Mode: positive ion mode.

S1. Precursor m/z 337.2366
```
165.0904 [999] = C10H13O2+
123.0801 [894] = C8H11O+
55.0538 [516] = C4H7+
151.0753 [452] = C9H11O2+
109.0645 [341] = C7H9O+
152.0824 [283] = C9H12O2+•
124.0872 [272]
81.0699 [217] = C6H9+
67.0540 [199] = C5H7+
221.1532 [169] = C14H21O2+
166.0955 [155]
179.1068 [152] = C11H15O2+
79.0538 [139] = C6H7+
219.1371 [139] = C14H19O2+
107.0851 [117] = C8H11+
95.0850 [104] = C7H11+
55.0175 [102] = C3H3O+
91.0535 [94] = C7H7+
```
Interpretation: Composition C20H33O4+; not identified further. Retention time: 629 s.

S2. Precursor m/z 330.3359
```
70.0653 [999]
57.0696 [753] = C4H9+
88.0755 [151]
58.0647 [89]
56.0483 [81]
58.0731 [81]
102.0330 [65]
102.0921 [56]
106.0866 [56]
84.0808 [55]
105.9899 [49]
70.0099 [39]
71.0855 [38]
55.0533 [38]
148.9882 [37]
172.9684 [36]
112.1096 [36]
231.0667 [36]
```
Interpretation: Composition C20H44NO2+; not identified further. Retention time: 638 s.

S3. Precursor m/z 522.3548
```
184.0729 [999] = C5H15NO4P+
86.0962 [908] = C5H12N+
124.9994 [605] = C2H6O4P+
60.0809 [233] = C3H10N+
98.9839 [80] = H4O4P+
104.1068 [75] = C5H14NO+
71.0731 [65]
185.0761 [61]
87.0990 [56]
166.0626 [42] = C5H13NO3P+
55.0537 [32]
69.0696 [24]
61.0830 [24]
```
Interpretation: Lipid: LPC 18:1 (C26H52NO7P, [M+H]+). Retention time: 657 s.

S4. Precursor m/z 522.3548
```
184.0729 [999] = C5H15NO4P+
86.0962 [878] = C5H12N+
124.9994 [698] = C2H6O4P+
60.0808 [221] = C3H10N+
185.0768 [80]
104.1063 [77] = C5H14NO+
98.9834 [69] = H4O4P+
87.0990 [68]
166.0628 [53] = C5H13NO3P+
71.0726 [40]
126.0027 [21]
```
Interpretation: Fragments are those of a lysophosphatidylcholine. Mass fits LPC 18:1, C26H52NO7P, as [M+H]+. Retention time: 660 s.

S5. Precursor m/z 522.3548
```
86.0961 [999] = C5H12N+
184.0728 [931] = C5H15NO4P+
104.1067 [876] = C5H14NO+
124.9995 [719] = C2H6O4P+
60.0808 [373] = C3H10N+
166.0629 [119] = C5H13NO3P+
55.0539 [117] = C4H7+
69.0698 [112] = C5H9+
71.0729 [101]
185.0763 [80]
105.1103 [69]
98.9830 [65] = H4O4P+
87.0998 [57]
58.0644 [51] = C3H8N+
57.0693 [37]
83.0858 [36]
186.0520 [33]
81.0696 [29]
```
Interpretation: [M+H]+ of LPC 18:1, C26H52NO7P (rule-based lipid annotation). Retention time: 676 s.

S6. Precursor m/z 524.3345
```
58.0650 [999] = C3H8N+
106.0863 [579] = C4H12NO2+
88.0754 [380] = C4H10NO+
55.0539 [370] = C4H7+
69.0700 [356] = C5H9+
186.0526 [329] = C4H13NO5P+
124.9994 [325] = C2H6O4P+
83.0857 [209] = C6H11+
71.0730 [209]
62.0596 [143] = C2H8NO+
95.0853 [139] = C7H11+
81.0698 [133] = C6H9+
57.0694 [132] = C4H9+
97.1007 [98] = C7H13+
57.0331 [97] = C3H5O+
67.0540 [96] = C5H7+
89.0828 [79]
71.0843 [76]
```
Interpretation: Composition C25H51NO8P+; not identified further. Likely class: Glycerophospholipids. Retention time: 688 s.

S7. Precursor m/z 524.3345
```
58.0649 [999] = C3H8N+
106.0860 [721] = C4H12NO2+
69.0697 [380] = C5H9+
186.0529 [360] = C4H13NO5P+
88.0755 [359] = C4H10NO+
55.0539 [347] = C4H7+
124.9994 [309] = C2H6O4P+
83.0859 [275] = C6H11+
71.0731 [251]
95.0855 [159] = C7H11+
81.0695 [127] = C6H9+
57.0694 [127] = C4H9+
62.0598 [123] = C2H8NO+
89.0828 [84]
107.0887 [73]
67.0538 [69] = C5H7+
97.0998 [66]
57.0329 [59] = C3H5O+
```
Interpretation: Composition C25H51NO8P+; not identified further. Likely class: Glycerophospholipids. Retention time: 691 s.

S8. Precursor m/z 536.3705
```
184.0729 [999] = C5H15NO4P+
86.0961 [833] = C5H12N+
124.9996 [542] = C2H6O4P+
60.0808 [188] = C3H10N+
185.0760 [71]
98.9836 [70] = H4O4P+
104.1060 [63] = C5H14NO+
71.0730 [61]
166.0623 [45] = C5H13NO3P+
87.1003 [35]
55.0538 [27]
69.0697 [25]
```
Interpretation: [M+H]+ of LPC 19:1, C27H54NO7P (rule-based lipid annotation). Retention time: 707 s.

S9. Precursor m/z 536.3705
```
184.0730 [999] = C5H15NO4P+
86.0960 [966] = C5H12N+
124.9996 [590] = C2H6O4P+
60.0808 [153] = C3H10N+
98.9838 [69] = H4O4P+
87.0993 [60]
185.0762 [56]
71.0722 [56]
166.0608 [50]
57.0703 [44] = C4H9+
104.1068 [44] = C5H14NO+
83.0863 [41] = C6H11+
55.0537 [41] = C4H7+
186.0768 [24]
73.0465 [23]
140.0680 [23]
```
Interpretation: [M+H]+ of LPC 19:1, C27H54NO7P (rule-based lipid annotation). Retention time: 710 s.

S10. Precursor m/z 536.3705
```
86.0962 [999] = C5H12N+
184.0730 [928] = C5H15NO4P+
104.1068 [914] = C5H14NO+
124.9995 [577] = C2H6O4P+
60.0807 [322] = C3H10N+
166.0625 [111] = C5H13NO3P+
71.0732 [78]
185.0764 [67]
69.0699 [65] = C5H9+
55.0538 [65] = C4H7+
87.0997 [64]
98.9836 [59] = H4O4P+
105.1102 [56]
83.0855 [44] = C6H11+
57.0695 [30]
95.0852 [26]
58.0651 [22]
67.0538 [22]
```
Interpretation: [M+H]+ of LPC 19:1, C27H54NO7P (rule-based lipid annotation). Retention time: 722 s.

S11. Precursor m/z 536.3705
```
86.0961 [999] = C5H12N+
104.1067 [919] = C5H14NO+
184.0727 [892] = C5H15NO4P+
124.9993 [566] = C2H6O4P+
60.0807 [306] = C3H10N+
166.0617 [134] = C5H13NO3P+
71.0726 [99]
55.0538 [81] = C4H7+
87.0994 [81]
185.0767 [72]
105.1099 [70]
58.0647 [69] = C3H8N+
98.9849 [47] = H4O4P+
69.0700 [46] = C5H9+
57.0328 [36]
71.0851 [34]
128.1063 [32]
83.0858 [31]
```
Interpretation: lysophosphatidylcholine; LPC 19:1; C27H54NO7P; [M+H]+. Retention time: 728 s.

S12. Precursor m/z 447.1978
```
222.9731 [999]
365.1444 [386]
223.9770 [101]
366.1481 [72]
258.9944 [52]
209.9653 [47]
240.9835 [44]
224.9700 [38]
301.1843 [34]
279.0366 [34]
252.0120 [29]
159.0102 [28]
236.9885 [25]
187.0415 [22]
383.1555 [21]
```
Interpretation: Unknown. Retention time: 729 s.

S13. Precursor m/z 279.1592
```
65.0387 [999] = C5H5+
93.0337 [457] = C6H5O+
121.0293 [362]
149.0231 [310] = C8H5O3+
57.0694 [63] = C4H9+
66.0418 [53]
122.0322 [41]
150.0263 [32]
94.0366 [30]
```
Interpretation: Likely formula C16H22O4 ([M+H]+, ion C16H23O4+). Likely class: Benzene and substituted derivatives. Retention time: 746 s.
Ranked candidates for C16H22O4 [M+H]+: Dibutyl phthalate, CCCCOC(=O)c1ccccc1C(=O)OCCCC: 0.30 | Diisobutyl phthalate, CC(C)COC(=O)c1ccccc1C(=O)OCC(C)C: 0.10 | Octyl hydrogen phthalate, CCCCCCCCOC(=O)c1ccccc1C(=O)O: 0.08 | Butyl isobutyl phthalate, CCCCOC(=O)c1ccccc1C(=O)OCC(C)C: 0.03 | not listed: 0.49

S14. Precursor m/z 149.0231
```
65.0385 [999] = C5H5+ loss of C3O3
53.0018 [175] = C3HO+ loss of C5H4O2
51.0223 [119] = C4H3+ loss of C4H2O3
75.0226 [59]
50.0143 [57]
77.0375 [50] = C6H5+ loss of C2O3
66.0419 [50]
63.0217 [49]
74.0146 [48]
64.0305 [40]
67.0177 [25]
98.9605 [24]
57.9343 [23]
62.0146 [22]
99.0201 [20]
```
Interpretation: Composition C8H5O3+; not identified further. Retention time: 749 s.

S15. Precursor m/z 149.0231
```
65.0387 [999] = C5H5+ loss of C3O3
51.0225 [272] = C4H3+ loss of C4H2O3
53.0014 [141] = C3HO+ loss of C5H4O2
74.0152 [135]
50.0143 [92]
75.0222 [88]
77.0385 [85] = C6H5+ loss of C2O3
66.0416 [84]
121.0500 [67]
57.9332 [66]
63.0221 [57] = C5H3+ loss of C3H2O3
67.0283 [49]
62.0150 [39]
74.0315 [38]
67.9347 [37]
102.1269 [27]
75.0001 [23]
76.0227 [23]
```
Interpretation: Composition C8H5O3+; not identified further. Retention time: 755 s.

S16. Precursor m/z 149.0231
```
65.0387 [999] = C5H5+ loss of C3O3
102.0328 [320]
51.0222 [295] = C4H3+ loss of C4H2O3
57.9337 [258]
53.0016 [220] = C3HO+ loss of C5H4O2
77.0384 [209] = C6H5+ loss of C2O3
68.9516 [192]
149.0224 [179] = precursor
65.0252 [171]
63.0216 [146]
78.0392 [99]
110.0191 [97]
62.0149 [96]
121.0509 [94]
61.0059 [93]
74.0159 [82]
62.9807 [76]
92.0268 [68]
```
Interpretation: Composition C8H5O3+; not identified further. Retention time: 792 s.

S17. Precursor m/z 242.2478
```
56.0491 [999] = C3H6N+
57.0694 [727] = C4H9+
74.0599 [414] = C3H8NO+
55.0535 [210] = C4H7+
58.0729 [60]
56.9635 [43]
75.0638 [21]
79.0544 [21]
128.0611 [20]
```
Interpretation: Likely formula C15H31NO ([M+H]+, ion C15H32NO+). Retention time: 799 s.

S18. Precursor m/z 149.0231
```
65.0387 [999] = C5H5+ loss of C3O3
53.0015 [617] = C3HO+ loss of C5H4O2
67.0416 [281]
57.9357 [245]
63.0235 [171] = C5H3+ loss of C3H2O3
75.0221 [157]
51.9404 [138]
50.0485 [126]
55.9339 [115]
67.0280 [97]
112.0080 [91]
59.9297 [86]
94.0650 [78]
67.9330 [76]
56.0487 [66]
51.0220 [66] = C4H3+ loss of C4H2O3
50.0164 [55]
66.0421 [45]
```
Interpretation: Composition C8H5O3+; not identified further. Retention time: 800 s.

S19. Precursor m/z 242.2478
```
56.0490 [999] = C3H6N+
57.0694 [610] = C4H9+
74.0598 [477] = C3H8NO+
55.0536 [98] = C4H7+
56.9648 [56]
58.0735 [26]
```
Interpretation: Likely formula C15H31NO ([M+H]+, ion C15H32NO+). Retention time: 802 s.

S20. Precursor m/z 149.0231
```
65.0382 [999] = C5H5+ loss of C3O3
83.9372 [197]
68.9520 [186]
51.0219 [175] = C4H3+ loss of C4H2O3
53.0013 [136] = C3HO+ loss of C5H4O2
50.0147 [132] = C4H2+•
67.0299 [112]
57.9345 [88]
66.0405 [87]
127.9703 [84]
91.9569 [84]
77.0353 [63]
78.0453 [60]
55.0173 [59]
74.0131 [48]
91.0422 [43]
65.9247 [40]
59.9296 [37]
```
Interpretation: Composition C8H5O3+; not identified further. Retention time: 855 s.

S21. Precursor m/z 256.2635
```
57.0692 [999] = C4H9+
55.0538 [586] = C4H7+
72.0436 [404] = C3H6NO+
55.0177 [313] = C3H3O+
57.0340 [216] = C3H5O+
69.0691 [197] = C5H9+
74.0606 [194] = C3H8NO+
77.0384 [177]
67.0543 [169] = C5H7+
88.0760 [139] = C4H10NO+
91.0548 [136]
53.0392 [127] = C4H5+
153.0683 [125]
132.9949 [113]
212.1172 [105]
56.0562 [98]
59.0360 [95]
58.0736 [86]
```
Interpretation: Likely formula C16H33NO ([M+H]+, ion C16H34NO+). Retention time: 857 s.
Ranked candidates for C16H33NO [M+H]+: Palmitamide, CCCCCCCCCCCCCCCC(N)=O: 0.08 | not listed: 0.92

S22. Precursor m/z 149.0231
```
65.0389 [999] = C5H5+ loss of C3O3
63.0233 [449] = C5H3+ loss of C3H2O3
77.0386 [377] = C6H5+ loss of C2O3
57.9344 [356]
51.0227 [266] = C4H3+ loss of C4H2O3
68.0314 [217]
106.0651 [216]
68.0231 [119]
65.9396 [100]
74.0132 [99]
76.0280 [79]
50.0139 [61]
67.9343 [60]
77.0047 [59]
64.0245 [59]
61.9273 [58]
51.9389 [42]
53.0390 [32]
```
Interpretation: Composition C8H5O3+; not identified further. Retention time: 858 s.

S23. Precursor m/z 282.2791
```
55.0538 [999] = C4H7+
57.0694 [262] = C4H9+
69.0701 [240] = C5H9+
55.0175 [121] = C3H3O+
67.0542 [113] = C5H7+
81.0699 [81] = C6H9+
79.0539 [70] = C6H7+
83.0858 [48] = C6H11+
56.0571 [45]
91.0532 [41] = C7H7+
93.0694 [31]
95.0848 [30]
72.0439 [29]
70.0730 [27]
53.0378 [27]
71.0855 [21]
86.0595 [21]
77.0382 [21]
```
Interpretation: Composition C18H36NO+; not identified further. Likely class: Fatty Acyls. Retention time: 880 s.

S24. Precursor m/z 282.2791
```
55.0539 [999] = C4H7+
57.0694 [326] = C4H9+
69.0699 [246] = C5H9+
67.0540 [113] = C5H7+
55.0175 [103] = C3H3O+
79.0540 [86] = C6H7+
56.0570 [64]
81.0697 [57] = C6H9+
83.0856 [42] = C6H11+
77.0387 [39]
93.0694 [37]
72.0439 [36]
91.0534 [31]
95.0848 [29]
70.0736 [27]
72.0810 [25]
58.0731 [20]
86.0601 [20]
```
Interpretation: Composition C18H36NO+; not identified further. Likely class: Fatty Acyls. Retention time: 882 s.

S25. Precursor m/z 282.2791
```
55.0538 [999] = C4H7+
57.0695 [359] = C4H9+
69.0699 [293] = C5H9+
67.0539 [103] = C5H7+
79.0538 [82] = C6H7+
55.0178 [66] = C3H3O+
81.0695 [56] = C6H9+
56.0570 [54]
83.0856 [44] = C6H11+
77.0386 [42] = C6H5+
93.0699 [35]
86.0598 [32]
95.0851 [31]
91.0540 [31]
71.0851 [27]
72.0439 [24]
53.0384 [23]
57.0334 [22]
```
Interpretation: Composition C18H36NO+; not identified further. Likely class: Fatty Acyls. Retention time: 885 s.

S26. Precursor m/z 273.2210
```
55.0537 [999] = C4H7+
97.0653 [964] = C6H9O+
67.0544 [779] = C5H7+
69.0694 [766] = C5H9+
91.0546 [655] = C7H7+
79.0538 [650] = C6H7+
81.0693 [578] = C6H9+
105.0689 [554] = C8H9+
93.0692 [486] = C7H9+
77.0383 [319] = C6H5+
117.0701 [292] = C9H9+
129.0686 [292] = C10H9+
128.0618 [273] = C10H8+•
111.0804 [269] = C7H11O+
95.0847 [237] = C7H11+
55.0174 [220] = C3H3O+
119.0850 [216] = C9H11+
92.0574 [207]
```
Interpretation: Likely formula C19H28O ([M+H]+, ion C19H29O+). Retention time: 916 s.

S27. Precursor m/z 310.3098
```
55.0538 [999] = C4H7+
57.0694 [399] = C4H9+
69.0697 [366] = C5H9+
55.0175 [156] = C3H3O+
67.0538 [140] = C5H7+
81.0697 [87] = C6H9+
93.0698 [77] = C7H9+
79.0540 [77] = C6H7+
56.0565 [61]
83.0855 [59] = C6H11+
97.0647 [51] = C6H9O+
72.0442 [43] = C3H6NO+
95.0851 [43] = C7H11+
71.0851 [41] = C5H11+
91.0535 [38]
107.0853 [38]
58.0640 [36]
70.0727 [35]
```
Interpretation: Composition C20H40NO+; not identified further. Retention time: 983 s.

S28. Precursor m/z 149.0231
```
65.0390 [999] = C5H5+ loss of C3O3
57.9339 [380]
98.9612 [222]
109.0088 [173]
77.0381 [172] = C6H5+ loss of C2O3
51.0223 [139] = C4H3+ loss of C4H2O3
59.9295 [127]
53.0009 [64]
53.0395 [46]
65.0622 [26]
```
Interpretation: Composition C8H5O3+; not identified further. Retention time: 1000 s.

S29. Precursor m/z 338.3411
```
55.0537 [999] = C4H7+
69.0699 [454] = C5H9+
57.0692 [374] = C4H9+
67.0538 [148] = C5H7+
79.0538 [135] = C6H7+
83.0855 [96] = C6H11+
55.0173 [78] = C3H3O+
102.1276 [66] = C6H16N+
81.0702 [59] = C6H9+
95.0851 [50] = C7H11+
91.0537 [50] = C7H7+
97.0643 [45] = C6H9O+
71.0856 [37]
93.0690 [36]
56.0569 [34]
72.0436 [31]
57.0335 [27]
100.0748 [27]
```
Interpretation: Composition C22H44NO+; not identified further. Likely class: Fatty Acyls. Retention time: 1069 s.

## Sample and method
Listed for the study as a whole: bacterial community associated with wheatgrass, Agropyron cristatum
Acquired on: Agilent iFunnel 6550 Q-ToF LC/MS System
Preparation in this study: Agilent Eclipse C18 column (1.8 um, 2.1x50 mm), water/acetonitrile gradient with 0.1% formic acid, 2-98% in 18 min, 0.4 mL/min; Agilent 6550 Q-ToF, positive mode MS/MS.
Study design: Time-course study of the metabolic stability of control and wheatgrass-associated mixed microbial cultures.
Sample: material: mixed microbial culture
Data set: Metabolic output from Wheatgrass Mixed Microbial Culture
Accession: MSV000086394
